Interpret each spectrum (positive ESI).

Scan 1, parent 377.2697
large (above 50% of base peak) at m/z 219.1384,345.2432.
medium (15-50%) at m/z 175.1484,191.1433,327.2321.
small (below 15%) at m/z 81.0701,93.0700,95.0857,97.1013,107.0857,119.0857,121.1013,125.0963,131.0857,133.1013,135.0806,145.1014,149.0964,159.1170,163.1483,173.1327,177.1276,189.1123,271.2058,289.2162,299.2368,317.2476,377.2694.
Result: The ion is C23H37O4+. tR 645 s.
Peak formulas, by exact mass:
- 81.0701 C6H9+
- 93.0700 C7H9+
- 95.0857 C7H11+
- 97.1013 C7H13+
- 107.0857 C8H11+
- 119.0857 C9H11+
- 121.1013 C9H13+
- 125.0963 C8H13O+
- 133.1013 C10H13+
- 135.0806 C9H11O+
- 149.0964 C10H13O+
- 163.1483 C12H19+
- 173.1327 C13H17+
- 175.1484 C13H19+
- 189.1123 C9H17O4+
- 191.1433 C13H19O+
- 219.1384 C14H19O2+
- 289.2162 C19H29O2+
- 299.2368 C21H31O+
- 317.2476 C21H33O2+
- 327.2321 C22H31O2+
- 345.2432 C22H33O3+
- 377.2694 C23H37O4+ (precursor)

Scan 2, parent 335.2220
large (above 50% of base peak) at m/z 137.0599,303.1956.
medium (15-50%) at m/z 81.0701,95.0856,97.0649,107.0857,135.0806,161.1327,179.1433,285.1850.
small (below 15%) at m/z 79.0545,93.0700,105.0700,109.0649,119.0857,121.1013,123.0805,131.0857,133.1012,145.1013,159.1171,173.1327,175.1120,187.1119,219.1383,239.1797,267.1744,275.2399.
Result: The ion is C20H31O4+. tR 648 s.
Peak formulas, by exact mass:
- 79.0545 C6H7+
- 81.0701 C6H9+
- 93.0700 C7H9+
- 95.0856 C7H11+
- 97.0649 C6H9O+
- 105.0700 C8H9+
- 107.0857 C8H11+
- 109.0649 C7H9O+
- 119.0857 C9H11+
- 121.1013 C9H13+
- 123.0805 C8H11O+
- 131.0857 C10H11+
- 133.1012 C10H13+
- 135.0806 C9H11O+
- 137.0599 C8H9O2+
- 145.1013 C11H13+
- 159.1171 C12H15+
- 161.1327 C12H17+
- 173.1327 C13H17+
- 175.1120 C12H15O+
- 179.1433 C12H19O+
- 187.1119 C13H15O+
- 219.1383 C14H19O2+
- 239.1797 C18H23+
- 267.1744 C19H23O+
- 285.1850 C19H25O2+
- 303.1956 C19H27O3+

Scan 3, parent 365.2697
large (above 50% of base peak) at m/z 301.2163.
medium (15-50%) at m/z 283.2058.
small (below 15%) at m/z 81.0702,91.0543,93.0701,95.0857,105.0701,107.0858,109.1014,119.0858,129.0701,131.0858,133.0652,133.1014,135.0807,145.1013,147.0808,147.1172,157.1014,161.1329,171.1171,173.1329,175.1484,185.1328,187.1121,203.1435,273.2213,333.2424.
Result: Likely formula C22H36O4 ([M+H]+, ion C22H37O4+). Class: Fatty Acyls. tR 646 s.
Peak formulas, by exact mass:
- 81.0702 C6H9+
- 91.0543 C7H7+
- 93.0701 C7H9+
- 95.0857 C7H11+
- 105.0701 C8H9+
- 109.1014 C8H13+
- 119.0858 C9H11+
- 129.0701 C10H9+
- 131.0858 C10H11+
- 133.0652 C9H9O+
- 133.1014 C10H13+
- 145.1013 C11H13+
- 147.0808 C10H11O+
- 147.1172 C11H15+
- 157.1014 C12H13+
- 161.1329 C12H17+
- 171.1171 C13H15+
- 175.1484 C13H19+
- 185.1328 C14H17+
- 187.1121 C13H15O+
- 203.1435 C14H19O+
- 273.2213 C19H29O+
- 283.2058 C20H27O+
- 301.2163 C20H29O2+
- 333.2424 C21H33O3+

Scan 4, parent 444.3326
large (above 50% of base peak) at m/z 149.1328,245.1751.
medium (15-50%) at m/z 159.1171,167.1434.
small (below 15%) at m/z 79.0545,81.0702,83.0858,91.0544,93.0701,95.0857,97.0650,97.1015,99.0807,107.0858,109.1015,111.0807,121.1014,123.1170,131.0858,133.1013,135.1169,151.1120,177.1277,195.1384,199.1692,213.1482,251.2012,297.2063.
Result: The ion is C24H46NO6+. tR 649 s.
Peak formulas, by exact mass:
- 81.0702 C6H9+
- 83.0858 C6H11+
- 93.0701 C7H9+
- 95.0857 C7H11+
- 97.0650 C6H9O+
- 99.0807 C6H11O+
- 107.0858 C8H11+
- 109.1015 C8H13+
- 111.0807 C7H11O+
- 121.1014 C9H13+
- 123.1170 C9H15+
- 133.1013 C10H13+
- 135.1169 C10H15+
- 149.1328 C11H17+
- 159.1171 C12H15+
- 167.1434 C11H19O+
- 177.1277 C12H17O+
- 195.1384 C12H19O2+
- 199.1692 C12H23O2+
- 245.1751 C13H25O4+
- 251.2012 C16H27O2+

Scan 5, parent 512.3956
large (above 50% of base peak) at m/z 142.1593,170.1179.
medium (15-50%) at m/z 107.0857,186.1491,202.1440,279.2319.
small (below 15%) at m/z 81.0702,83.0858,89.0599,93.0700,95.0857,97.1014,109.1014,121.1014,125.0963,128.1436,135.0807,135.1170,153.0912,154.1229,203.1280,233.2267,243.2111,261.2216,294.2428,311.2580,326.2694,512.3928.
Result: The ion is C29H54NO6+. tR 649 s.
Peak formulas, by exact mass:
- 81.0702 C6H9+
- 83.0858 C6H11+
- 93.0700 C7H9+
- 95.0857 C7H11+
- 97.1014 C7H13+
- 107.0857 C8H11+
- 109.1014 C8H13+
- 121.1014 C9H13+
- 125.0963 C8H13O+
- 128.1436 C8H18N+
- 135.0807 C9H11O+
- 135.1170 C10H15+
- 142.1593 C9H20N+
- 153.0912 C9H13O2+
- 154.1229 C9H16NO+
- 170.1179 C9H16NO2+
- 186.1491 C10H20NO2+
- 202.1440 C10H20NO3+
- 203.1280 C10H19O4+
- 233.2267 C17H29+
- 243.2111 C18H27+
- 261.2216 C18H29O+
- 279.2319 C18H31O2+
- 294.2428 C18H32NO2+
- 311.2580 C19H35O3+
- 326.2694 C19H36NO3+
- 512.3928 C29H54NO6+ (precursor)

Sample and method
Source given for the study: environmental samples
Mass spectrometer: Q Exactive
Setting: coral reef, Moorea
Material: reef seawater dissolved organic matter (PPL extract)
Extract: solid-phase extraction (PPL)
Project: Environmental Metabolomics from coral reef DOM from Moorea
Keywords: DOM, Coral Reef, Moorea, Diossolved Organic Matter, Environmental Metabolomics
